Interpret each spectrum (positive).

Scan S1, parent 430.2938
x = 430.2937, int = 11, ann = C26H40NO4+ (precursor) / x = 413.2864, int = 14 / x = 412.2832, int = 80, ann = C26H38NO3+ (H2O lost) / x = 394.2727, int = 16, ann = C26H36NO2+ (2 H2O lost) / x = 388.2835, int = 6, ann = C24H38NO3+ (C2H2O lost) / x = 358.2365, int = 13, ann = C22H32NO3+ (C4H8O lost) / x = 340.2257, int = 11, ann = C22H30NO2+ (C4H10O2 lost) / x = 316.2259, int = 7, ann = C20H30NO2+ / x = 225.1632, int = 6, ann = C17H21+ / x = 215.1103, int = 5 / x = 214.1068, int = 100, ann = C10H16NO4+ / x = 213.1630, int = 6, ann = C16H21+ / x = 196.1329, int = 6, ann = C11H18NO2+ / x = 196.0962, int = 8, ann = C10H14NO3+ / x = 182.1171, int = 26, ann = C10H16NO2+ / x = 170.1170, int = 28, ann = C9H16NO2+ / x = 163.1477, int = 6, ann = C12H19+ / x = 161.1320, int = 9, ann = C12H17+
-> [M+H]+ of C26H39NO4; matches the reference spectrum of CCC(C)c1c(O)c(C(=O)C2C3C(C)CC(C)CC3C=CC2C2(C)OC2C)c(O)n1C. tR 474 s.

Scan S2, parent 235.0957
x = 235.0957, int = 38, ann = C13H15O4+ (precursor) / x = 218.0890, int = 3 / x = 217.0853, int = 31, ann = C13H13O3+ (H2O lost) / x = 194.0527, int = 5 / x = 193.0491, int = 100, ann = C10H9O4+ (C3H6 lost) / x = 191.0698, int = 15, ann = C11H11O3+ (C2H4O lost) / x = 189.1259, int = 2 / x = 189.0906, int = 12, ann = C12H13O2+ (CH2O2 lost) / x = 185.0595, int = 6, ann = C12H9O2+ (CH6O2 lost) / x = 179.1061, int = 13, ann = C11H15O2+ (C2O2 lost) / x = 175.1105, int = 2 / x = 175.0748, int = 11, ann = C11H11O2+ (C2H4O2 lost) / x = 174.0670, int = 4 / x = 161.0957, int = 7, ann = C11H13O+ (C2H2O3 lost) / x = 158.0720, int = 3 / x = 119.0852, int = 2 / x = 69.0335, int = 2 / x = 57.0700, int = 10, ann = C4H9+
-> Likely formula C13H14O4 ([M+H]+, ion C13H15O4+). (p = 0.80). tR 470 s.

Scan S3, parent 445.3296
x = 427.3209, int = 21, ann = C28H43O3+ (H2O lost) / x = 409.3101, int = 12, ann = C28H41O2+ (2 H2O lost) / x = 303.1945, int = 9, ann = C19H27O3+ / x = 285.1842, int = 18, ann = C19H25O2+ / x = 215.1789, int = 8, ann = C16H23+ / x = 214.1067, int = 18 / x = 161.1320, int = 15, ann = C12H17+ / x = 147.1163, int = 9, ann = C11H15+ / x = 145.1007, int = 9, ann = C11H13+ / x = 133.1008, int = 11, ann = C10H13+ / x = 125.1321, int = 19, ann = C9H17+ / x = 107.0853, int = 8, ann = C8H11+ / x = 105.0697, int = 8, ann = C8H9+ / x = 95.0853, int = 10, ann = C7H11+ / x = 83.0853, int = 31, ann = C6H11+ / x = 81.0697, int = 12, ann = C6H9+ / x = 69.0698, int = 100, ann = C5H9+ / x = 57.0700, int = 20, ann = C4H9+
-> Composition C28H45O4+; not identified further. (p = 1.00). tR 474 s.
Possible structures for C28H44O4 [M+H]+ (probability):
CC(C)C(C)C=CC(C)C1CCC2C1(C)CCC1C23OOC2(CC(O)CCC12C)C1OC13 0.08
CC(C)C(C)C=CC(C)C1CCC2C1(C)CCC1C23OOC2(C=C3O)CC(O)CCC12C 0.03
none of these 0.89

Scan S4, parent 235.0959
x = 235.0955, int = 37, ann = C13H15O4+ (precursor) / x = 218.0890, int = 2 / x = 217.0851, int = 30, ann = C13H13O3+ (H2O lost) / x = 194.0527, int = 5 / x = 193.0490, int = 100, ann = C10H9O4+ (C3H6 lost) / x = 191.0697, int = 15, ann = C11H11O3+ (C2H4O lost) / x = 189.1263, int = 2 / x = 189.0906, int = 13, ann = C12H13O2+ (CH2O2 lost) / x = 185.0592, int = 6, ann = C12H9O2+ (CH6O2 lost) / x = 179.1062, int = 12, ann = C11H15O2+ (C2O2 lost) / x = 175.0748, int = 11, ann = C11H11O2+ (C2H4O2 lost) / x = 174.0670, int = 3 / x = 161.0955, int = 6, ann = C11H13O+ (C2H2O3 lost) / x = 158.0724, int = 3 / x = 129.0695, int = 2 / x = 119.0852, int = 2 / x = 69.0334, int = 2 / x = 57.0700, int = 9, ann = C4H9+
-> Likely formula C13H14O4 ([M+H]+, ion C13H15O4+). (p = 0.80). tR 492 s.

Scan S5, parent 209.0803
x = 209.0802, int = 100, ann = C11H13O4+ (precursor) / x = 191.0698, int = 22, ann = C11H11O3+ (H2O lost) / x = 177.0542, int = 7, ann = C10H9O3+ (CH4O lost) / x = 167.0698, int = 5, ann = C9H11O3+ (C2H2O lost) / x = 165.0906, int = 7, ann = C10H13O2+ (CO2 lost) / x = 163.0749, int = 19, ann = C10H11O2+ (CH2O2 lost) / x = 159.0435, int = 5, ann = C10H7O2+ (CH6O2 lost) / x = 154.0494, int = 3 / x = 149.0593, int = 11, ann = C9H9O2+ (C2H4O2 lost) / x = 137.0959, int = 3, ann = C9H13O+ (C2O3 lost) / x = 135.0801, int = 13, ann = C9H11O+ (C2H2O3 lost) / x = 135.0437, int = 4, ann = C8H7O2+ (C3H6O2 lost) / x = 133.0645, int = 9, ann = C9H9O+ (C2H4O3 lost) / x = 131.0488, int = 3, ann = C9H7O+ (C2H6O3 lost) / x = 123.0800, int = 5, ann = C8H11O+ (C3H2O3 lost) / x = 123.0437, int = 29, ann = C7H7O2+ (C4H6O2 lost) / x = 105.0696, int = 8, ann = C8H9+ / x = 69.0334, int = 34, ann = C4H5O+
-> Composition C11H13O4+; not identified further. (p = 1.00). tR 483 s.

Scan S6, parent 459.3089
x = 333.2411, int = 7, ann = C21H33O3+ / x = 316.2339, int = 13 / x = 315.2306, int = 100, ann = C21H31O2+ / x = 245.1527, int = 9, ann = C16H21O2+ / x = 219.2100, int = 12, ann = C16H27+ / x = 191.1060, int = 20, ann = C12H15O2+ / x = 149.1320, int = 42, ann = C11H17+ / x = 147.1163, int = 7, ann = C11H15+ / x = 127.0750, int = 9, ann = C7H11O2+ / x = 125.1321, int = 11, ann = C9H17+ / x = 121.1007, int = 7, ann = C9H13+ / x = 107.0852, int = 10, ann = C8H11+ / x = 95.0852, int = 10, ann = C7H11+ / x = 93.0696, int = 9, ann = C7H9+ / x = 83.0852, int = 16, ann = C6H11+ / x = 81.0696, int = 8, ann = C6H9+ / x = 69.0697, int = 40, ann = C5H9+ / x = 57.0700, int = 10, ann = C4H9+
-> Composition C28H43O5+; not identified further. (p = 0.98). tR 476 s.

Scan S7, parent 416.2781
x = 416.2788, int = 12, ann = C25H38NO4+ (precursor) / x = 399.2711, int = 17 / x = 398.2676, int = 100, ann = C25H36NO3+ (H2O lost) / x = 380.2574, int = 19, ann = C25H34NO2+ (2 H2O lost) / x = 375.1189, int = 14 / x = 344.2210, int = 13, ann = C21H30NO3+ (C4H8O lost) / x = 326.2105, int = 13, ann = C21H28NO2+ (C4H10O2 lost) / x = 214.1068, int = 12, ann = C10H16NO4+ / x = 200.0912, int = 92, ann = C9H14NO4+ / x = 182.1169, int = 9, ann = C10H16NO2+ / x = 168.1015, int = 26, ann = C9H14NO2+ / x = 163.1477, int = 9, ann = C12H19+ / x = 161.1320, int = 14, ann = C12H17+ / x = 156.1015, int = 31, ann = C8H14NO2+ / x = 143.0811, int = 10 / x = 134.0961, int = 20 / x = 119.0852, int = 9, ann = C9H11+ / x = 58.0653, int = 25
-> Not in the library, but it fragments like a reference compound (CCC(C)c1c(O)c(C(=O)C2C3C(C)CC(C)CC3C=CC2C2(C)OC2C)c(O)n1C) offset by -14.0157 = -CH2. (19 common, 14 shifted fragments) So [M+H]+ of C25H37NO4. Likely change: one CH2 fewer (demethylated form or lower homolog). The formula is firmer than the structure. tR 469 s.

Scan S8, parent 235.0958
x = 235.0957, int = 42, ann = C13H15O4+ (precursor) / x = 218.0891, int = 2 / x = 217.0853, int = 32, ann = C13H13O3+ (H2O lost) / x = 194.0526, int = 5 / x = 193.0491, int = 100, ann = C10H9O4+ (C3H6 lost) / x = 191.0698, int = 15, ann = C11H11O3+ (C2H4O lost) / x = 189.1275, int = 2 / x = 189.0905, int = 13, ann = C12H13O2+ (CH2O2 lost) / x = 185.0593, int = 6, ann = C12H9O2+ (CH6O2 lost) / x = 179.1061, int = 11, ann = C11H15O2+ (C2O2 lost) / x = 175.1111, int = 2 / x = 175.0749, int = 11, ann = C11H11O2+ (C2H4O2 lost) / x = 174.0669, int = 5 / x = 161.0955, int = 6, ann = C11H13O+ (C2H2O3 lost) / x = 158.0722, int = 3 / x = 119.0848, int = 2 / x = 69.0334, int = 2 / x = 57.0700, int = 9, ann = C4H9+
-> Likely formula C13H14O4 ([M+H]+, ion C13H15O4+). (p = 0.80). tR 481 s.

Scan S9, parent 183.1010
x = 183.1010, int = 79, ann = C10H15O3+ (precursor) / x = 167.0697, int = 15, ann = C9H11O3+ (CH4 lost) / x = 166.0853, int = 7 / x = 165.0905, int = 8, ann = C10H13O2+ (H2O lost) / x = 165.0541, int = 7 / x = 152.0782, int = 6 / x = 151.0748, int = 100, ann = C9H11O2+ (CH4O lost) / x = 142.0492, int = 6 / x = 141.9829, int = 15 / x = 141.0541, int = 8, ann = C7H9O3+ (C3H6 lost) / x = 139.0750, int = 27, ann = C8H11O2+ (C2H4O lost) / x = 127.0385, int = 8, ann = C6H7O3+ (C4H8 lost) / x = 125.0593, int = 20, ann = C7H9O2+ (C3H6O lost) / x = 123.0436, int = 15, ann = C7H7O2+ (C3H8O lost) / x = 118.9670, int = 14 / x = 113.9633, int = 5 / x = 111.0437, int = 7, ann = C6H7O2+ (C4H8O lost) / x = 97.0645, int = 5, ann = C6H9O+ (C4H6O2 lost)
-> Likely formula C10H14O3 ([M+H]+, ion C10H15O3+). (p = 0.96). tR 479 s.

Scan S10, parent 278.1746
x = 278.1743, int = 100, ann = C16H24NO3+ (precursor) / x = 208.0962, int = 4, ann = C11H14NO3+ (C5H10 lost) / x = 182.0808, int = 3, ann = C9H12NO3+ (C7H12 lost) / x = 154.0494, int = 6, ann = C7H8NO3+ / x = 149.0231, int = 2, ann = C8H5O3+ / x = 140.0338, int = 16, ann = C6H6NO3+ / x = 137.1320, int = 2, ann = C10H17+ / x = 135.1166, int = 2, ann = C10H15+ / x = 123.1165, int = 3, ann = C9H15+ / x = 121.1009, int = 3, ann = C9H13+ / x = 109.1009, int = 4, ann = C8H13+ / x = 107.0853, int = 3, ann = C8H11+ / x = 97.1009, int = 3, ann = C7H13+ / x = 95.0853, int = 9, ann = C7H11+ / x = 93.0696, int = 3, ann = C7H9+ / x = 81.0697, int = 9, ann = C6H9+ / x = 69.0698, int = 2, ann = C5H9+ / x = 67.0542, int = 7, ann = C5H7+
-> Likely formula C16H23NO3 ([M+H]+, ion C16H24NO3+). (p = 0.99). tR 485 s.
Possible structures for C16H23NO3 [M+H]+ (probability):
Cordypyridone B, C=CC1(C)CC(C)CC(C)C1c1c(O)ccn(O)c1=O 0.18
CC1CC(C)C2c3c(ccn(O)c3=O)OC(C)C2(C)C1 0.08
Asperpyridone A, COn1ccc2c(c1=O)C1C(C)CC(C)CC1C(C)O2 0.04
Hypocrellutin A, CC1CC(C)C2c3c(ccn(O)c3=O)OC(C)(C1)C2C 0.04
Methyl pyridoxatin, C=CC1CC(C)CC(C)C1c1c(O)ccn(OC)c1=O 0.03
none of these 0.63

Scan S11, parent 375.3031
x = 375.3032, int = 100, ann = C28H39+ (precursor) / x = 368.3508, int = 9 / x = 311.2932, int = 9 / x = 251.1783, int = 18, ann = C19H23+ / x = 250.1702, int = 19, ann = C19H22+• / x = 249.1630, int = 30, ann = C19H21+ / x = 235.1473, int = 9, ann = C18H19+ / x = 223.1474, int = 9, ann = C17H19+ / x = 209.1318, int = 8, ann = C16H17+ / x = 195.1164, int = 6, ann = C15H15+ / x = 157.1007, int = 11, ann = C12H13+ / x = 123.1164, int = 11, ann = C9H15+ / x = 102.0911, int = 21 / x = 95.0852, int = 5, ann = C7H11+ / x = 83.0853, int = 12, ann = C6H11+ / x = 81.0697, int = 7, ann = C6H9+ / x = 69.0698, int = 42, ann = C5H9+ / x = 57.0700, int = 8, ann = C4H9+
-> Composition C28H39+; not identified further. (p = 1.00). tR 478 s.

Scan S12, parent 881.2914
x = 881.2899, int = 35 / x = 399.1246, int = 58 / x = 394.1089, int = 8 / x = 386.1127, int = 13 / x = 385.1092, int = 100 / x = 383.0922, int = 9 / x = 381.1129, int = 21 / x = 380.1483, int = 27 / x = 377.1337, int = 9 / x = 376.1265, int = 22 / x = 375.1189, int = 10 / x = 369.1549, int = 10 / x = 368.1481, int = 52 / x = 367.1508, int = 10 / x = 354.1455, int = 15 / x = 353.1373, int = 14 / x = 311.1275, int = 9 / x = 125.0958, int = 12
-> No confident match or formula. tR 483 s.

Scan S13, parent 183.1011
x = 183.1011, int = 75, ann = C10H15O3+ (precursor) / x = 167.0698, int = 16, ann = C9H11O3+ (CH4 lost) / x = 166.0854, int = 8 / x = 165.0905, int = 7, ann = C10H13O2+ (H2O lost) / x = 165.0542, int = 5 / x = 152.0782, int = 7 / x = 151.0749, int = 100, ann = C9H11O2+ (CH4O lost) / x = 142.0495, int = 6 / x = 141.9829, int = 26 / x = 141.0542, int = 8, ann = C7H9O3+ (C3H6 lost) / x = 139.0750, int = 29, ann = C8H11O2+ (C2H4O lost) / x = 131.9739, int = 5 / x = 127.0386, int = 8, ann = C6H7O3+ (C4H8 lost) / x = 125.0594, int = 21, ann = C7H9O2+ (C3H6O lost) / x = 123.0437, int = 13, ann = C7H7O2+ (C3H8O lost) / x = 118.9670, int = 22 / x = 113.9633, int = 13 / x = 111.0437, int = 6, ann = C6H7O2+ (C4H8O lost)
-> Likely formula C10H14O3 ([M+H]+, ion C10H15O3+). (p = 0.96). tR 490 s.

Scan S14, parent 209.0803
x = 209.0803, int = 100, ann = C11H13O4+ (precursor) / x = 191.0698, int = 22, ann = C11H11O3+ (H2O lost) / x = 177.0542, int = 7, ann = C10H9O3+ (CH4O lost) / x = 167.0698, int = 5, ann = C9H11O3+ (C2H2O lost) / x = 165.0906, int = 7, ann = C10H13O2+ (CO2 lost) / x = 163.0749, int = 19, ann = C10H11O2+ (CH2O2 lost) / x = 159.0437, int = 6, ann = C10H7O2+ (CH6O2 lost) / x = 150.0673, int = 3 / x = 149.0594, int = 11, ann = C9H9O2+ (C2H4O2 lost) / x = 137.0958, int = 3, ann = C9H13O+ (C2O3 lost) / x = 135.0801, int = 13, ann = C9H11O+ (C2H2O3 lost) / x = 135.0438, int = 4, ann = C8H7O2+ (C3H6O2 lost) / x = 133.0645, int = 9, ann = C9H9O+ (C2H4O3 lost) / x = 123.0801, int = 4, ann = C8H11O+ (C3H2O3 lost) / x = 123.0437, int = 32, ann = C7H7O2+ (C4H6O2 lost) / x = 121.0645, int = 3, ann = C8H9O+ (C3H4O3 lost) / x = 105.0697, int = 9, ann = C8H9+ / x = 69.0334, int = 36, ann = C4H5O+
-> Composition C11H13O4+; not identified further. (p = 1.00). tR 473 s.

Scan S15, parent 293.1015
x = 293.1049, int = 3 / x = 276.0940, int = 2 / x = 275.2013, int = 3 / x = 275.0908, int = 34, ann = C15H15O5+ (H2O lost) / x = 258.0834, int = 8 / x = 257.0801, int = 100, ann = C15H13O4+ (2 H2O lost) / x = 247.0947, int = 3 / x = 239.0697, int = 7, ann = C15H11O3+ (3 H2O lost) / x = 231.1015, int = 4, ann = C14H15O3+ (CH2O3 lost) / x = 229.0852, int = 26, ann = C14H13O3+ (CH2O2 + H2O lost) / x = 213.0904, int = 5, ann = C14H13O2+ (CH4O4 lost) / x = 211.0745, int = 4, ann = C14H11O2+ (CH6O4 lost) / x = 201.0905, int = 8, ann = C13H13O2+ (C2H4O4 lost) / x = 198.0672, int = 3 / x = 197.0594, int = 3, ann = C13H9O2+ (C2H8O4 lost) / x = 95.0855, int = 3 / x = 81.0697, int = 4 / x = 69.0334, int = 3, ann = C4H5O+
-> C15H16O6, [M+H]+: Altenuene or an isomer (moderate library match). COc1cc(O)c2c(c1)C1=CC(O)C(O)CC1(C)OC2=O. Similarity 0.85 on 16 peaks. tR 490 s.

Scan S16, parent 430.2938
x = 430.2935, int = 11, ann = C26H40NO4+ (precursor) / x = 413.2867, int = 11 / x = 412.2832, int = 84, ann = C26H38NO3+ (H2O lost) / x = 394.2727, int = 18, ann = C26H36NO2+ (2 H2O lost) / x = 388.2837, int = 5, ann = C24H38NO3+ (C2H2O lost) / x = 384.2888, int = 5, ann = C25H38NO2+ (CH2O2 lost) / x = 358.2367, int = 12, ann = C22H32NO3+ (C4H8O lost) / x = 340.2259, int = 11, ann = C22H30NO2+ (C4H10O2 lost) / x = 316.2261, int = 7, ann = C20H30NO2+ / x = 215.1103, int = 5 / x = 214.1068, int = 100, ann = C10H16NO4+ / x = 213.1633, int = 6, ann = C16H21+ / x = 196.1328, int = 7, ann = C11H18NO2+ / x = 196.0962, int = 8, ann = C10H14NO3+ / x = 182.1171, int = 28, ann = C10H16NO2+ / x = 170.1171, int = 29, ann = C9H16NO2+ / x = 163.1477, int = 6, ann = C12H19+ / x = 161.1320, int = 10, ann = C12H17+
-> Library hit: CCC(C)c1c(O)c(C(=O)C2C3C(C)CC(C)CC3C=CC2C2(C)OC2C)c(O)n1C; C26H39NO4; [M+H]+. tR 484 s.

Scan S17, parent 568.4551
x = 568.4553, int = 51, ann = C33H62NO6+ (precursor) / x = 394.3662, int = 5, ann = C25H48NO2+ / x = 369.3543, int = 12 / x = 368.3510, int = 100, ann = C23H46NO2+ / x = 328.3202, int = 3 / x = 312.2969, int = 5 / x = 311.2935, int = 47, ann = C20H39O2+ / x = 128.1066, int = 2 / x = 124.1198, int = 2 / x = 123.1165, int = 41, ann = C9H15+ / x = 102.0911, int = 32, ann = C5H12NO+ / x = 101.0231, int = 1 / x = 95.0852, int = 2 / x = 84.0806, int = 7, ann = C5H10N+ / x = 81.0697, int = 14, ann = C6H9+ / x = 67.0542, int = 2 / x = 62.0601, int = 5, ann = C2H8NO+ / x = 57.0701, int = 2
-> Composition C33H62NO6+; not identified further. Class: Fatty Acyls. (p = 0.99). tR 484 s.

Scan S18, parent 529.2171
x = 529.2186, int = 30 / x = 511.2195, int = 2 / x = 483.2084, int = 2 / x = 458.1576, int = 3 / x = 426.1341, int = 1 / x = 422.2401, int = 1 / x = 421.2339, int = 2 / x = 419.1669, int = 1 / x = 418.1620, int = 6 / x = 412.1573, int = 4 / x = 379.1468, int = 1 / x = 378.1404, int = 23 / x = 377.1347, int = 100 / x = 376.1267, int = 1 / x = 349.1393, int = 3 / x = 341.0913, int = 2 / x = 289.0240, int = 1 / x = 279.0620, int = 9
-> Not annotated. tR 475 s.

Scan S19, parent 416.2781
x = 416.2778, int = 12, ann = C25H38NO4+ (precursor) / x = 399.2712, int = 17 / x = 398.2675, int = 100, ann = C25H36NO3+ (H2O lost) / x = 380.2571, int = 20, ann = C25H34NO2+ (2 H2O lost) / x = 375.1190, int = 24 / x = 344.2208, int = 14, ann = C21H30NO3+ (C4H8O lost) / x = 326.2103, int = 13, ann = C21H28NO2+ (C4H10O2 lost) / x = 302.2103, int = 8, ann = C19H28NO2+ / x = 214.1068, int = 13, ann = C10H16NO4+ / x = 200.0912, int = 98, ann = C9H14NO4+ / x = 182.1169, int = 9, ann = C10H16NO2+ / x = 168.1014, int = 26, ann = C9H14NO2+ / x = 163.1476, int = 9, ann = C12H19+ / x = 161.1320, int = 12, ann = C12H17+ / x = 156.1015, int = 29, ann = C8H14NO2+ / x = 134.0960, int = 13 / x = 119.0852, int = 24, ann = C9H11+ / x = 58.0653, int = 16
-> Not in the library, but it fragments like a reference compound (CCC(C)c1c(O)c(C(=O)C2C3C(C)CC(C)CC3C=CC2C2(C)OC2C)c(O)n1C) offset by -14.0157 = -CH2. (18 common, 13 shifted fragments) Ion C25H38NO4+, neutral C25H37NO4. Suggests one CH2 fewer (demethylated form or lower homolog). Treat the relationship as a lead only. tR 491 s.

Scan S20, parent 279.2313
x = 279.2314, int = 43, ann = C18H31O2+ (precursor) / x = 263.2365, int = 10 / x = 173.1321, int = 10 / x = 149.0229, int = 24 / x = 140.0339, int = 10 / x = 137.1322, int = 18, ann = C10H17+ / x = 135.1165, int = 12, ann = C10H15+ / x = 123.1165, int = 38, ann = C9H15+ / x = 121.1009, int = 11, ann = C9H13+ / x = 109.1009, int = 56, ann = C8H13+ / x = 107.0853, int = 14, ann = C8H11+ / x = 97.1010, int = 9, ann = C7H13+ / x = 95.0853, int = 96, ann = C7H11+ / x = 93.0697, int = 12, ann = C7H9+ / x = 83.0853, int = 16, ann = C6H11+ / x = 81.0697, int = 100, ann = C6H9+ / x = 69.0698, int = 16, ann = C5H9+ / x = 67.0542, int = 72, ann = C5H7+
-> Composition C18H31O2+; not identified further. Class: Fatty Acyls. (p = 1.00). tR 470 s.

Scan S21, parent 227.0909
x = 227.0908, int = 85, ann = C11H15O5+ (precursor) / x = 209.0805, int = 13, ann = C11H13O4+ (H2O lost) / x = 186.9805, int = 2 / x = 184.0683, int = 4 / x = 183.0648, int = 100, ann = C9H11O4+ (C2H4O lost) / x = 177.0542, int = 5, ann = C10H9O3+ (CH6O2 lost) / x = 171.0285, int = 3 / x = 167.0699, int = 10, ann = C9H11O3+ (C2H4O2 lost) / x = 167.0334, int = 7, ann = C8H7O4+ (C3H8O lost) / x = 165.0542, int = 13, ann = C9H9O3+ (C2H6O2 lost) / x = 163.9644, int = 4 / x = 151.0750, int = 22, ann = C9H11O2+ (C2H4O3 lost) / x = 141.0543, int = 10, ann = C7H9O3+ (C4H6O2 lost) / x = 137.0595, int = 4, ann = C8H9O2+ (C3H6O3 lost) / x = 127.0387, int = 3 / x = 123.0437, int = 12, ann = C7H7O2+ / x = 109.0646, int = 3 / x = 109.0281, int = 3
-> Likely formula C11H14O5 ([M+H]+, ion C11H15O5+). (p = 0.99). tR 471 s.
Possible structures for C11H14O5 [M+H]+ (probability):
pyrenocine B, COc1cc(=O)oc(C)c1C(=O)CC(C)O 0.21
Isochlamydosporol, COc1cc(=O)oc2c1C(O)OC(C)C2C 0.09
none of these 0.70

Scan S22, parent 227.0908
x = 227.0907, int = 85, ann = C11H15O5+ (precursor) / x = 209.0804, int = 13, ann = C11H13O4+ (H2O lost) / x = 186.9804, int = 6 / x = 184.0681, int = 4 / x = 183.0647, int = 100, ann = C9H11O4+ (C2H4O lost) / x = 177.0541, int = 5, ann = C10H9O3+ (CH6O2 lost) / x = 171.0284, int = 3 / x = 167.0698, int = 9, ann = C9H11O3+ (C2H4O2 lost) / x = 167.0334, int = 5, ann = C8H7O4+ (C3H8O lost) / x = 165.0542, int = 13, ann = C9H9O3+ (C2H6O2 lost) / x = 163.9645, int = 10 / x = 161.9691, int = 5 / x = 151.0750, int = 23, ann = C9H11O2+ (C2H4O3 lost) / x = 141.0542, int = 11, ann = C7H9O3+ (C4H6O2 lost) / x = 137.0594, int = 4, ann = C8H9O2+ (C3H6O3 lost) / x = 123.0437, int = 11, ann = C7H7O2+ / x = 119.9748, int = 5 / x = 116.9514, int = 3
-> Likely formula C11H14O5 ([M+H]+, ion C11H15O5+). (p = 0.97). tR 493 s.
Possible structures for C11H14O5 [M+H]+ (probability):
pyrenocine B, COc1cc(=O)oc(C)c1C(=O)CC(C)O 0.29
Isochlamydosporol, COc1cc(=O)oc2c1C(O)OC(C)C2C 0.06
Cc1c(O)c2c(oc1=O)C(C)(O)C(C)OC2 0.06
1-(3-acetyl-5-methoxyfuran-2-yl)-3-hydroxybutan-1-one, COc1cc(C(C)=O)c(C(=O)CC(C)O)o1 0.03
none of these 0.56

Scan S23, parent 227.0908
x = 227.0907, int = 94, ann = C11H15O5+ (precursor) / x = 209.0803, int = 14, ann = C11H13O4+ (H2O lost) / x = 186.9805, int = 6 / x = 184.0682, int = 5 / x = 183.0647, int = 100, ann = C9H11O4+ (C2H4O lost) / x = 177.0541, int = 5, ann = C10H9O3+ (CH6O2 lost) / x = 171.0284, int = 4 / x = 167.0698, int = 10, ann = C9H11O3+ (C2H4O2 lost) / x = 167.0334, int = 6, ann = C8H7O4+ (C3H8O lost) / x = 165.0542, int = 12, ann = C9H9O3+ (C2H6O2 lost) / x = 163.9644, int = 9 / x = 161.9691, int = 4 / x = 151.0749, int = 22, ann = C9H11O2+ (C2H4O3 lost) / x = 141.0543, int = 11, ann = C7H9O3+ (C4H6O2 lost) / x = 137.0594, int = 4, ann = C8H9O2+ (C3H6O3 lost) / x = 123.0437, int = 12, ann = C7H7O2+ / x = 119.9748, int = 5 / x = 116.9514, int = 4
-> Likely formula C11H14O5 ([M+H]+, ion C11H15O5+). (p = 0.97). tR 482 s.
Possible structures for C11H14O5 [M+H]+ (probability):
pyrenocine B, COc1cc(=O)oc(C)c1C(=O)CC(C)O 0.29
Isochlamydosporol, COc1cc(=O)oc2c1C(O)OC(C)C2C 0.06
Cc1c(O)c2c(oc1=O)C(C)(O)C(C)OC2 0.06
1-(3-acetyl-5-methoxyfuran-2-yl)-3-hydroxybutan-1-one, COc1cc(C(C)=O)c(C(=O)CC(C)O)o1 0.03
none of these 0.56

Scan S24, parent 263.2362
x = 263.2363, int = 100, ann = C18H31O+ (precursor) / x = 245.2258, int = 46, ann = C18H29+ (H2O lost) / x = 163.1476, int = 12, ann = C12H19+ / x = 161.1320, int = 13, ann = C12H17+ / x = 149.1321, int = 12, ann = C11H17+ / x = 147.1165, int = 12, ann = C11H15+ / x = 135.1165, int = 13, ann = C10H15+ / x = 133.1009, int = 14, ann = C10H13+ / x = 123.1165, int = 23, ann = C9H15+ / x = 121.1009, int = 17, ann = C9H13+ / x = 119.0853, int = 10, ann = C9H11+ / x = 109.1009, int = 39, ann = C8H13+ / x = 107.0852, int = 12, ann = C8H11+ / x = 95.0853, int = 58, ann = C7H11+ / x = 93.0697, int = 12, ann = C7H9+ / x = 83.0853, int = 12, ann = C6H11+ / x = 81.0697, int = 57, ann = C6H9+ / x = 67.0542, int = 33, ann = C5H7+
-> Composition C18H31O+; not identified further. Class: Fatty Acyls. (p = 1.00). tR 484 s.

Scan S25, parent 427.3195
x = 427.3211, int = 35, ann = C28H43O3+ (precursor) / x = 409.3094, int = 73, ann = C28H41O2+ (H2O lost) / x = 391.2983, int = 45, ann = C28H39O+ (2 H2O lost) / x = 311.2937, int = 17, ann = C20H39O2+ / x = 285.1841, int = 48, ann = C19H25O2+ / x = 214.1068, int = 44 / x = 202.1068, int = 24 / x = 168.1014, int = 20 / x = 161.1320, int = 38, ann = C12H17+ / x = 123.1165, int = 22, ann = C9H15+ / x = 109.1010, int = 20, ann = C8H13+ / x = 107.0852, int = 20, ann = C8H11+ / x = 105.0696, int = 16, ann = C8H9+ / x = 95.0853, int = 24, ann = C7H11+ / x = 83.0853, int = 36, ann = C6H11+ / x = 81.0697, int = 33, ann = C6H9+ / x = 69.0698, int = 100, ann = C5H9+ / x = 57.0700, int = 24, ann = C4H9+
-> Composition C28H43O3+; not identified further. (p = 0.99). tR 479 s.

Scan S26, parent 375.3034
x = 375.3033, int = 100, ann = C28H39+ (precursor) / x = 347.1237, int = 4 / x = 251.1784, int = 17, ann = C19H23+ / x = 250.1703, int = 18, ann = C19H22+• / x = 249.1631, int = 31, ann = C19H21+ / x = 235.1473, int = 7, ann = C18H19+ / x = 223.1475, int = 9, ann = C17H19+ / x = 221.1319, int = 3, ann = C17H17+ / x = 211.1475, int = 4, ann = C16H19+ / x = 209.1320, int = 8, ann = C16H17+ / x = 197.1321, int = 3, ann = C15H17+ / x = 195.1163, int = 5, ann = C15H15+ / x = 157.1007, int = 8, ann = C12H13+ / x = 95.0853, int = 3, ann = C7H11+ / x = 83.0853, int = 10, ann = C6H11+ / x = 81.0697, int = 3, ann = C6H9+ / x = 69.0698, int = 39, ann = C5H9+ / x = 57.0700, int = 6, ann = C4H9+
-> Composition C28H39+; not identified further. (p = 1.00). tR 489 s.

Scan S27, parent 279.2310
x = 279.2307, int = 46, ann = C18H31O2+ (precursor) / x = 261.2207, int = 9, ann = C18H29O+ (H2O lost) / x = 173.1318, int = 10 / x = 149.0229, int = 23 / x = 140.0339, int = 10 / x = 137.1322, int = 19, ann = C10H17+ / x = 135.1165, int = 9, ann = C10H15+ / x = 123.1165, int = 37, ann = C9H15+ / x = 121.1009, int = 14, ann = C9H13+ / x = 109.1009, int = 52, ann = C8H13+ / x = 107.0852, int = 12, ann = C8H11+ / x = 97.1009, int = 8, ann = C7H13+ / x = 95.0853, int = 93, ann = C7H11+ / x = 93.0697, int = 11, ann = C7H9+ / x = 83.0853, int = 11, ann = C6H11+ / x = 81.0697, int = 100, ann = C6H9+ / x = 69.0698, int = 12, ann = C5H9+ / x = 67.0542, int = 69, ann = C5H7+
-> Composition C18H31O2+; not identified further. (p = 1.00). tR 481 s.

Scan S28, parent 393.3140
x = 393.3136, int = 66, ann = C28H41O+ (precursor) / x = 375.3034, int = 54, ann = C28H39+ (H2O lost) / x = 291.2101, int = 12, ann = C22H27+ / x = 267.1737, int = 22, ann = C19H23O+ / x = 251.1786, int = 23, ann = C19H23+ / x = 250.1691, int = 12 / x = 249.1631, int = 32, ann = C19H21+ / x = 225.1630, int = 11, ann = C17H21+ / x = 213.1633, int = 17, ann = C16H21+ / x = 182.1172, int = 45 / x = 175.1114, int = 14, ann = C12H15O+ / x = 157.1008, int = 17, ann = C12H13+ / x = 125.1322, int = 12, ann = C9H17+ / x = 95.0853, int = 14, ann = C7H11+ / x = 83.0853, int = 34, ann = C6H11+ / x = 81.0697, int = 14, ann = C6H9+ / x = 69.0698, int = 100, ann = C5H9+ / x = 57.0701, int = 24, ann = C4H9+
-> Composition C28H41O+; not identified further. Class: Steroids and steroid derivatives. (p = 0.96). tR 487 s.

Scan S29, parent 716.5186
x = 575.5007, int = 2 / x = 337.2719, int = 1 / x = 313.2725, int = 9, ann = C19H37O3+ / x = 307.2814, int = 11 / x = 306.2780, int = 100, ann = C20H36NO+ / x = 283.2818, int = 1 / x = 282.2783, int = 12, ann = C18H36NO+ / x = 135.0801, int = 1 / x = 109.1009, int = 1 / x = 98.0597, int = 1 / x = 95.0853, int = 2 / x = 83.0853, int = 1 / x = 81.0697, int = 2 / x = 71.0854, int = 2 / x = 69.0698, int = 2 / x = 67.0542, int = 1 / x = 62.0601, int = 1 / x = 57.0700, int = 2
-> Composition C39H75NO8P+; not identified further. Class: Glycerophospholipids. (p = 0.96). tR 478 s.

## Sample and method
Sample origin: Alternaria
Acquired on: Q Exactive
Material: fungal culture extract
Extract: ethyl acetate
Method: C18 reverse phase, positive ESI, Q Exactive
Time: 3 weeks
Project: Chemical and Genetic Fungal Diversity
MassIVE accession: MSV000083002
